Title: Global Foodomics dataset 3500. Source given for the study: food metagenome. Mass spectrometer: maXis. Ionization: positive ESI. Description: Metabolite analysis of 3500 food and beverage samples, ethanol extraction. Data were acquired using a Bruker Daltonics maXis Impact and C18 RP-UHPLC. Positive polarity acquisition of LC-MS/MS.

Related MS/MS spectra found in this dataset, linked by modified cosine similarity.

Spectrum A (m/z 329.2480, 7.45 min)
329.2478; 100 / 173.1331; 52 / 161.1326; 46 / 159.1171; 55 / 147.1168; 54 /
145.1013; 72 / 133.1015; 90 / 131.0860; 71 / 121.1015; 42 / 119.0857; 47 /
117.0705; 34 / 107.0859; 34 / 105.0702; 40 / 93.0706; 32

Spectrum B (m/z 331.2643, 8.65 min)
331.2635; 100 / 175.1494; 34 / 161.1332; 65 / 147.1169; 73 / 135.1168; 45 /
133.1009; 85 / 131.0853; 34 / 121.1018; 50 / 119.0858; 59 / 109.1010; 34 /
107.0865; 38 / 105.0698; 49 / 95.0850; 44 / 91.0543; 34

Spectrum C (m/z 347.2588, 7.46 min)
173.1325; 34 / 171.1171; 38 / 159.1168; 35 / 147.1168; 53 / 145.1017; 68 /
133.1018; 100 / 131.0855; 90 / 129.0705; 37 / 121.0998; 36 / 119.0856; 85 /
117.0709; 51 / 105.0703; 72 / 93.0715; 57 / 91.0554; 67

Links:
A to B: +2.0163, +H2
A to C: +18.0108, +H2O

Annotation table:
A: Lipid FA 22:6 (C22H32O2, [M+H]+), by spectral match. Double-bond position and branching are not determined.
B: Ion formula C22H35O2+; adduct and structure open.
C: C22H35O3+; most likely C22H34O3 as [M+H]+. No structure assigned.
